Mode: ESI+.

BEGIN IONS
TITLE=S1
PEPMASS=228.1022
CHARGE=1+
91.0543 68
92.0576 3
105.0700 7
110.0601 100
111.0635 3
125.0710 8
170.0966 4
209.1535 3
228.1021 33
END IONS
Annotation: Composition C14H14NO2+; not identified further. Estimated probability 1.00. Eluted at 4.5 min.
Peaks: 91.0543 = C7H7+; 105.0700 = C8H9+; 110.0601 = C6H8NO+; 170.0966 = C12H12N+ loss of C2H2O2; 228.1021 = precursor

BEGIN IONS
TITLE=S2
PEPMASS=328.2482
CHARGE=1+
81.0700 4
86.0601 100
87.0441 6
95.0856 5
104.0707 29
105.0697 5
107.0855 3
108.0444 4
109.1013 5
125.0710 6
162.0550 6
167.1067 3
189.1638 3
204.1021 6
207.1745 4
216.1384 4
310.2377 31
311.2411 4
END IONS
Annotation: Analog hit: 3-hydroxytetradecanoyl GABA | CCCCCCCCCCCC(O)CC(=O)NCCCC(=O)O | [M+H]+ | delta -2.0157 | -H2. That gives C18H33NO4 ([M+H]+). Probably two fewer hydrogens (one more ring or double bond); the site is not known. The link is tentative. Eluted at 4.8 min.
Peaks: 81.0700 = C6H9+; 86.0601 = C4H8NO+; 87.0441 = C4H7O2+; 95.0856 = C7H11+; 104.0707 = C4H10NO2+; 105.0697 = C8H9+; 107.0855 = C8H11+; 109.1013 = C8H13+; 207.1745 = C14H23O+; 310.2377 = C18H32NO3+ loss of H2O

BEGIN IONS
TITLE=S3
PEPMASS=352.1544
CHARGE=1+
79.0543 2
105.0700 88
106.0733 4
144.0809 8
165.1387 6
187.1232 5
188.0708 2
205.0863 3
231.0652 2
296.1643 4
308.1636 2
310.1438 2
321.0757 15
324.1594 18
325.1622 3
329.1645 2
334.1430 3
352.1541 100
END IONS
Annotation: Best ion formula, uncertain: C21H22NO4+. Estimated probability 0.86. Eluted at 4.4 min.
Peaks: 105.0700 = C8H9+; 144.0809 = C10H10N+; 296.1643 = C19H22NO2+ loss of C2O2; 324.1594 = C20H22NO3+ loss of CO; 352.1541 = precursor

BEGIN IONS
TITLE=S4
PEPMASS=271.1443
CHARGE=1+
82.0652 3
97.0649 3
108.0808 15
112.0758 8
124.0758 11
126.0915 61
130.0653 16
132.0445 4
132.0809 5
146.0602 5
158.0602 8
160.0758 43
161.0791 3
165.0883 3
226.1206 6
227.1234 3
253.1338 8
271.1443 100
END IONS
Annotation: Composition C16H19N2O2+; not identified further. Estimated probability 0.93. Eluted at 4.2 min.
Peaks: 82.0652 = C5H8N+; 97.0649 = C6H9O+; 108.0808 = C7H10N+; 112.0758 = C6H10NO+; 124.0758 = C7H10NO+; 126.0915 = C7H12NO+; 130.0653 = C9H8N+; 132.0445 = C8H6NO+; 132.0809 = C9H10N+; 146.0602 = C9H8NO+; 158.0602 = C10H8NO+; 160.0758 = C10H10NO+; 253.1338 = C16H17N2O+ loss of H2O; 271.1443 = precursor

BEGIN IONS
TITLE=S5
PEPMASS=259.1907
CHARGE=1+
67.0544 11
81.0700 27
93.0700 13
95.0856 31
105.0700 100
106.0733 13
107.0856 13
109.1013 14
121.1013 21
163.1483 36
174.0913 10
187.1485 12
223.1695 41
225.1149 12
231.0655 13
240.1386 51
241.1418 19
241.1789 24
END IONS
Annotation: Likely formula C14H26O4 ([M+H]+, ion C14H27O4+). Estimated probability 0.92. Eluted at 4.4 min.
Peaks: 67.0544 = C5H7+; 81.0700 = C6H9+; 93.0700 = C7H9+; 95.0856 = C7H11+; 105.0700 = C8H9+; 107.0856 = C8H11+; 109.1013 = C8H13+; 121.1013 = C9H13+; 163.1483 = C12H19+ loss of C2H8O4; 187.1485 = C14H19+ loss of H8O4; 223.1695 = C14H23O2+ loss of 2 H2O
Candidates for C14H26O4 [M+H]+, with the chance of each: Tetradecanedioic acid, O=C(O)CCCCCCCCCCCCC(=O)O, p=17%; 4-hydroxy-6-[(6R)-6-hydroxynonyl]oxan-2-one, CCCC(O)CCCCCC1CC(O)CC(=O)O1, p=5%; other, p=78%

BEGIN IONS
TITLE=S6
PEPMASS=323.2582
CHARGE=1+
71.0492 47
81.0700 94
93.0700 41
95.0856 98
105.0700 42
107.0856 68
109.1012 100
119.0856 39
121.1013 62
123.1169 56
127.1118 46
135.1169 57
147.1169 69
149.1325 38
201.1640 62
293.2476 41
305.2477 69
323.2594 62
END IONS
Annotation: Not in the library, but it fragments like Androstane-3,17-diol (CC12CCC3C(CCC4CC(O)CCC43C)C1CCC2O) offset by +30.0106 = +CH2O. So [M+H]+ of C20H34O3. Treat the relationship as a lead only. Eluted at 5.1 min.
Peaks: 71.0492 = C4H7O+; 81.0700 = C6H9+; 93.0700 = C7H9+; 95.0856 = C7H11+; 105.0700 = C8H9+; 107.0856 = C8H11+; 109.1012 = C8H13+; 119.0856 = C9H11+; 121.1013 = C9H13+; 123.1169 = C9H15+; 135.1169 = C10H15+; 147.1169 = C11H15+; 149.1325 = C11H17+; 305.2477 = C20H33O2+ loss of H2O; 323.2594 = precursor

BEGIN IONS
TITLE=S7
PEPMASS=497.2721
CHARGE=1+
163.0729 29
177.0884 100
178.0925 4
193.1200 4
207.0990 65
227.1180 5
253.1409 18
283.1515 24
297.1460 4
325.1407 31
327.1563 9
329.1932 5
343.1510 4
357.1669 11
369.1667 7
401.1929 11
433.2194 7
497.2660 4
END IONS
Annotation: No confident match or formula. Eluted at 5.0 min.

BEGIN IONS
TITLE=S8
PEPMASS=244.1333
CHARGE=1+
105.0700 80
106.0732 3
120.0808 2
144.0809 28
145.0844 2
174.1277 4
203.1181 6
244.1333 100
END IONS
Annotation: Composition C15H18NO2+; not identified further. Estimated probability 0.99. Eluted at 4.9 min.
Peaks: 105.0700 = C8H9+; 144.0809 = C10H10N+; 174.1277 = C12H16N+ loss of C3H2O2; 244.1333 = precursor

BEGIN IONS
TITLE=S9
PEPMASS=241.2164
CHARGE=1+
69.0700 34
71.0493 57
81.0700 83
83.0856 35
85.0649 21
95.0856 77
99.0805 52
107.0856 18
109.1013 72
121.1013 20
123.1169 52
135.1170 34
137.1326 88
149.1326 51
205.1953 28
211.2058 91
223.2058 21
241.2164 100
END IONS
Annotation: Likely formula C15H28O2 ([M+H]+, ion C15H29O2+). Estimated probability 0.87. Eluted at 4.5 min.
Peaks: 69.0700 = C5H9+; 71.0493 = C4H7O+; 81.0700 = C6H9+; 83.0856 = C6H11+; 85.0649 = C5H9O+; 95.0856 = C7H11+; 99.0805 = C6H11O+; 107.0856 = C8H11+; 109.1013 = C8H13+; 121.1013 = C9H13+; 123.1169 = C9H15+; 137.1326 = C10H17+; 205.1953 = C15H25+ loss of 2 H2O; 211.2058 = C14H27O+ loss of CH2O; 223.2058 = C15H27O+ loss of H2O; 241.2164 = precursor

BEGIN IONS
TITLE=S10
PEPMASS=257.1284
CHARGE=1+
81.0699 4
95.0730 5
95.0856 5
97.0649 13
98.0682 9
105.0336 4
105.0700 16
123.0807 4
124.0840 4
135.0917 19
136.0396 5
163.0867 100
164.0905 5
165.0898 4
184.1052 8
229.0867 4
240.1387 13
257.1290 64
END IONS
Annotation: Composition C15H17N2O2+; not identified further. Estimated probability 1.00. Eluted at 4.3 min.
Peaks: 95.0856 = C7H11+; 97.0649 = C6H9O+; 105.0700 = C8H9+; 123.0807 = C8H11O+; 135.0917 = C8H11N2+; 136.0396 = C7H6NO2+; 163.0867 = C9H11N2O+ loss of C6H6O; 257.1290 = precursor

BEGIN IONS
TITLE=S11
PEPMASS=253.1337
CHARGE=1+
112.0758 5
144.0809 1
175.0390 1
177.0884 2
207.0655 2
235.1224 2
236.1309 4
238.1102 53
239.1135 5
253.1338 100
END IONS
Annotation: Likely formula C16H16N2O ([M+H]+, ion C16H17N2O+). Estimated probability 0.85. Eluted at 4.7 min.
Peaks: 112.0758 = C6H10NO+; 238.1102 = C15H14N2O+•; 253.1338 = precursor

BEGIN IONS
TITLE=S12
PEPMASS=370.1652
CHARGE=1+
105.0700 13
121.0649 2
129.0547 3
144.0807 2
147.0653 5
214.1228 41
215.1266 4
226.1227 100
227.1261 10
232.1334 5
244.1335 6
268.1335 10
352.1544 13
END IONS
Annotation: Best ion formula, uncertain: C21H24NO5+. Estimated probability 0.87. Eluted at 4.7 min.
Peaks: 105.0700 = C8H9+; 147.0653 = C6H11O4+; 214.1228 = C14H16NO+; 226.1227 = C15H16NO+; 232.1334 = C14H18NO2+; 244.1335 = C15H18NO2+; 268.1335 = C17H18NO2+; 352.1544 = C21H22NO4+ loss of H2O

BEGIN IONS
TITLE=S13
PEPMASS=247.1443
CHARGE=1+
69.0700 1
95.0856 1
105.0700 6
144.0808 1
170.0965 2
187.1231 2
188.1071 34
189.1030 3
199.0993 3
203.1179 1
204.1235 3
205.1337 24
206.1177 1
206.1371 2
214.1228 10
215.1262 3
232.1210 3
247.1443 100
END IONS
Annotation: Composition C14H19N2O2+; not identified further. Estimated probability 0.99. Eluted at 4.4 min.
Peaks: 105.0700 = C8H9+; 170.0965 = C12H12N+ loss of C2H7NO2; 187.1231 = C12H15N2+ loss of C2H4O2; 188.1071 = C12H14NO+ loss of C2H5NO; 189.1030 = C11H13N2O+ loss of C3H6O; 205.1337 = C12H17N2O+ loss of C2H2O; 247.1443 = precursor

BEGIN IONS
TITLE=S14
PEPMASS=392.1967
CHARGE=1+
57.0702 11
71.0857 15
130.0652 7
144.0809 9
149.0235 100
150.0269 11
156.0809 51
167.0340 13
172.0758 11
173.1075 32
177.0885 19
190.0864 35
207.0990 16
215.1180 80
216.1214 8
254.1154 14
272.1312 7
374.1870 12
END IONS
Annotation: Likely formula C23H25N3O3 ([M+H]+, ion C23H26N3O3+). Estimated probability 0.95. Eluted at 4.7 min.
Peaks: 57.0702 = C4H9+; 71.0857 = C5H11+; 130.0652 = C9H8N+; 144.0809 = C10H10N+; 149.0235 = C8H5O3+; 156.0809 = C11H10N+; 172.0758 = C11H10NO+; 173.1075 = C11H13N2+; 190.0864 = C11H12NO2+; 215.1180 = C13H15N2O+; 374.1870 = C23H24N3O2+ loss of H2O
Candidates for C23H25N3O3 [M+H]+, with the chance of each: Colletotryptin D, CC(=O)NCCc1c(C(c2c[nH]c3ccccc23)C(O)CO)[nH]c2ccccc12, p=18%; other, p=82%

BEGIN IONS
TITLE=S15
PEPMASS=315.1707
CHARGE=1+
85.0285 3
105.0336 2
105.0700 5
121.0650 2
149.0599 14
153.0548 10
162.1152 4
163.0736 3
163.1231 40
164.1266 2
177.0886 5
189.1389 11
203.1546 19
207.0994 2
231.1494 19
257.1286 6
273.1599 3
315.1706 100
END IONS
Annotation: Best ion formula, uncertain: C18H23N2O3+. Estimated probability 0.58. Eluted at 4.7 min.
Peaks: 85.0285 = C4H5O2+; 105.0336 = C7H5O+; 105.0700 = C8H9+; 121.0650 = C8H9O+; 149.0599 = C9H9O2+; 153.0548 = C8H9O3+; 162.1152 = C10H14N2+•; 163.1231 = C10H15N2+; 189.1389 = C12H17N2+; 203.1546 = C13H19N2+; 231.1494 = C14H19N2O+ loss of C4H4O2; 257.1286 = C15H17N2O2+ loss of C3H6O; 273.1599 = C16H21N2O2+ loss of C2H2O; 315.1706 = precursor

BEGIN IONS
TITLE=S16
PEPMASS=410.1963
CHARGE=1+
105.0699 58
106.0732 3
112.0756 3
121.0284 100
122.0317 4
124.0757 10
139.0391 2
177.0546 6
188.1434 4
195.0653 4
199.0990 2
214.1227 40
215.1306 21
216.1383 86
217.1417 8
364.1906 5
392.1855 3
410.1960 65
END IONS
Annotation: Likely formula C24H27NO5 ([M+H]+, ion C24H28NO5+). Estimated probability 0.87. Eluted at 5.0 min.
Peaks: 105.0699 = C8H9+; 121.0284 = C7H5O2+; 124.0757 = C7H10NO+; 177.0546 = C10H9O3+; 214.1227 = C14H16NO+; 215.1306 = C14H17NO+•; 216.1383 = C14H18NO+; 364.1906 = C23H26NO3+ loss of CH2O2; 410.1960 = precursor

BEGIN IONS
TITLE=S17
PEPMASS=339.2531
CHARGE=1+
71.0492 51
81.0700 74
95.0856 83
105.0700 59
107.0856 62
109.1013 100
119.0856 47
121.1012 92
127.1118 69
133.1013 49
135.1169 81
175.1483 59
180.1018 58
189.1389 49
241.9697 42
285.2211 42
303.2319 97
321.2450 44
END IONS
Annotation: Likely formula C20H34O4 ([M+H]+, ion C20H35O4+). Estimated probability 0.80. Eluted at 5.1 min.
Peaks: 71.0492 = C4H7O+; 81.0700 = C6H9+; 95.0856 = C7H11+; 105.0700 = C8H9+; 107.0856 = C8H11+; 109.1013 = C8H13+; 119.0856 = C9H11+; 121.1012 = C9H13+; 127.1118 = C8H15O+; 133.1013 = C10H13+; 135.1169 = C10H15+; 175.1483 = C13H19+; 285.2211 = C20H29O+ loss of 3 H2O; 303.2319 = C20H31O2+ loss of 2 H2O

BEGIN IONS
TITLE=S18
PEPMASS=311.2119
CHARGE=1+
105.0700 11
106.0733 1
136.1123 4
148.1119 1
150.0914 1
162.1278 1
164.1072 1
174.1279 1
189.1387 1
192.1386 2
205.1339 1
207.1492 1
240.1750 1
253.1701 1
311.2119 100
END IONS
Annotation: Composition C20H27N2O+; not identified further. Estimated probability 0.99. Eluted at 4.4 min.
Peaks: 105.0700 = C8H9+; 136.1123 = C9H14N+; 148.1119 = C10H14N+; 150.0914 = C9H12NO+; 162.1278 = C11H16N+; 164.1072 = C10H14NO+; 174.1279 = C12H16N+; 189.1387 = C12H17N2+; 192.1386 = C12H18NO+; 205.1339 = C12H17N2O+; 207.1492 = C12H19N2O+; 240.1750 = C17H22N+ loss of C3H5NO; 253.1701 = C17H21N2+ loss of C3H6O; 311.2119 = precursor

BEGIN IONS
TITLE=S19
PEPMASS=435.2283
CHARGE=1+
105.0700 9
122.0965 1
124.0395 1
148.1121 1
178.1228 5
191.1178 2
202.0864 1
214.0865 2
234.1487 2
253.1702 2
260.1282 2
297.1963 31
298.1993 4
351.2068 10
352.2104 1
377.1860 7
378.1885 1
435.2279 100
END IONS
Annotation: Likely formula C26H30N2O4 ([M+H]+, ion C26H31N2O4+). Estimated probability 0.93. Eluted at 4.4 min.
Peaks: 105.0700 = C8H9+; 122.0965 = C8H12N+; 148.1121 = C10H14N+; 178.1228 = C11H16NO+; 191.1178 = C11H15N2O+; 214.0865 = C13H12NO2+; 234.1487 = C14H20NO2+; 253.1702 = C17H21N2+; 260.1282 = C15H18NO3+; 297.1963 = C19H25N2O+; 351.2068 = C22H27N2O2+ loss of C4H4O2; 377.1860 = C23H25N2O3+ loss of C3H6O; 435.2279 = precursor

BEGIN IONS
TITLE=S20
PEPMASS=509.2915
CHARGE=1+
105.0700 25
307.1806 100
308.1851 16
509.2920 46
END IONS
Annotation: Not annotated. Eluted at 4.7 min.

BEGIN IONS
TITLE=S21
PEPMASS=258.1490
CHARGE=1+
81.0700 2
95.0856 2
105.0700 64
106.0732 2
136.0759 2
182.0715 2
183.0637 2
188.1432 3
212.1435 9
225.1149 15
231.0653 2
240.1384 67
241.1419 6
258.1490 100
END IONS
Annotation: Composition C16H20NO2+; not identified further. Estimated probability 0.99. Eluted at 5.0 min.
Peaks: 105.0700 = C8H9+; 212.1435 = C15H18N+ loss of CH2O2; 225.1149 = C15H15NO+•; 240.1384 = C16H18NO+ loss of H2O; 258.1490 = precursor

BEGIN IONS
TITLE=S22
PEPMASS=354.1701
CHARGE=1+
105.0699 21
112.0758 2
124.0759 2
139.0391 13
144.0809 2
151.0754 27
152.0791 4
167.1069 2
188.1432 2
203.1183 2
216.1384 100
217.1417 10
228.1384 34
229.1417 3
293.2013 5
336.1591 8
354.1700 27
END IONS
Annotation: Composition C21H24NO4+; not identified further. Estimated probability 0.99. Eluted at 4.8 min.
Peaks: 105.0699 = C8H9+; 139.0391 = C7H7O3+; 151.0754 = C9H11O2+; 216.1384 = C14H18NO+; 228.1384 = C15H18NO+; 336.1591 = C21H22NO3+ loss of H2O; 354.1700 = precursor

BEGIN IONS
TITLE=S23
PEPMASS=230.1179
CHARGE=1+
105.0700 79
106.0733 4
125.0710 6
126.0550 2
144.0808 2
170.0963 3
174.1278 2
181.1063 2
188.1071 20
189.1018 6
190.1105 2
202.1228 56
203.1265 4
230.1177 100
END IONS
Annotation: Composition C14H16NO2+; not identified further. Estimated probability 0.97. Eluted at 4.7 min.
Peaks: 105.0700 = C8H9+; 188.1071 = C12H14NO+ loss of C2H2O; 202.1228 = C13H16NO+ loss of CO; 230.1177 = precursor

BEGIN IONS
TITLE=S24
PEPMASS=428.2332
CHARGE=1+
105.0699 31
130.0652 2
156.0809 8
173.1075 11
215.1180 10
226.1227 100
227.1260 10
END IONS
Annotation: Likely formula C27H29N3O2 ([M+H]+, ion C27H30N3O2+). Estimated probability 0.98. Eluted at 4.9 min.
Peaks: 105.0699 = C8H9+; 156.0809 = C11H10N+; 173.1075 = C11H13N2+; 215.1180 = C13H15N2O+; 226.1227 = C15H16NO+

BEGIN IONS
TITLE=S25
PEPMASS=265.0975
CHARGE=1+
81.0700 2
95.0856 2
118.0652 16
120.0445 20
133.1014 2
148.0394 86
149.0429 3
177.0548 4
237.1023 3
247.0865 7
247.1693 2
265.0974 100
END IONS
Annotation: Likely formula C16H12N2O2 ([M+H]+, ion C16H13N2O2+). Estimated probability 0.96. Eluted at 4.7 min.
Peaks: 118.0652 = C8H8N+; 120.0445 = C7H6NO+; 148.0394 = C8H6NO2+; 237.1023 = C15H13N2O+ loss of CO; 247.0865 = C16H11N2O+ loss of H2O; 265.0974 = precursor
Candidates for C16H12N2O2 [M+H]+, with the chance of each: O=C1Nc2ccccc2C(=O)N2c3ccccc3CC12, p=45%; 2-hydroxy-2-(1H-indol-3-yl)-1H-indol-3-one, O=C1c2ccccc2NC1(O)c1c[nH]c2ccccc12, p=4%; other, p=51%

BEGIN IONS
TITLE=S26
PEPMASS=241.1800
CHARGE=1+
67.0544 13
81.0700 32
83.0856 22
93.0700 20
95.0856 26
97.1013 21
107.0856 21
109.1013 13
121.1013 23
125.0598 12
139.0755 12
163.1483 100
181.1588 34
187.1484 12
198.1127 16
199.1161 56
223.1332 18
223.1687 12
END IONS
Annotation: Composition C14H25O3+; not identified further. Estimated probability 0.97. Eluted at 4.4 min.
Peaks: 67.0544 = C5H7+; 81.0700 = C6H9+; 83.0856 = C6H11+; 93.0700 = C7H9+; 95.0856 = C7H11+; 97.1013 = C7H13+; 107.0856 = C8H11+; 109.1013 = C8H13+; 121.1013 = C9H13+; 125.0598 = C7H9O2+; 139.0755 = C8H11O2+; 163.1483 = C12H19+ loss of C2H6O3; 181.1588 = C12H21O+ loss of C2H4O2; 187.1484 = C14H19+ loss of 3 H2O; 223.1687 = C14H23O2+ loss of H2O

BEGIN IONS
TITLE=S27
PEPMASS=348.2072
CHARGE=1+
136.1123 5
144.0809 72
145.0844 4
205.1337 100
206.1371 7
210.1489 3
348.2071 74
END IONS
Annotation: Likely formula C22H25N3O ([M+H]+, ion C22H26N3O+). Estimated probability 0.80. Eluted at 4.3 min.
Peaks: 136.1123 = C9H14N+; 144.0809 = C10H10N+; 205.1337 = C12H17N2O+; 348.2071 = precursor

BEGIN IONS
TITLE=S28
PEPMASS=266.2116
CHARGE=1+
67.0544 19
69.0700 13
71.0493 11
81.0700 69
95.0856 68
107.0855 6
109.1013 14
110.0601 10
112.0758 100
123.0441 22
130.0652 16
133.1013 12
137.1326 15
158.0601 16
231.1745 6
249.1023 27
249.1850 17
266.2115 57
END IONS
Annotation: Composition C16H28NO2+; not identified further. Estimated probability 0.98. Eluted at 4.6 min.
Peaks: 67.0544 = C5H7+; 69.0700 = C5H9+; 71.0493 = C4H7O+; 81.0700 = C6H9+; 95.0856 = C7H11+; 107.0855 = C8H11+; 109.1013 = C8H13+; 110.0601 = C6H8NO+; 112.0758 = C6H10NO+; 123.0441 = C7H7O2+; 130.0652 = C9H8N+; 133.1013 = C10H13+; 137.1326 = C10H17+; 231.1745 = C16H23O+ loss of H2O + NH3; 249.1850 = C16H25O2+ loss of NH3; 266.2115 = precursor

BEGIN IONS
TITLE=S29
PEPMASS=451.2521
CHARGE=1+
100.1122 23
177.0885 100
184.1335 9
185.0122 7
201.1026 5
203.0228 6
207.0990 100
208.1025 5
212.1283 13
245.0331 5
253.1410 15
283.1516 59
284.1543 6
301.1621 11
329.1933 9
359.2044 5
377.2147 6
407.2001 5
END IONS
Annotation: Unassigned. Eluted at 4.7 min.

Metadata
Organism: Alternaria
MS platform: Q Exactive
Material: fungal culture extract
Extract: ethyl acetate
Method: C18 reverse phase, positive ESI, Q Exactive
Time: 3 weeks
Data set: Chemical and Genetic Fungal Diversity
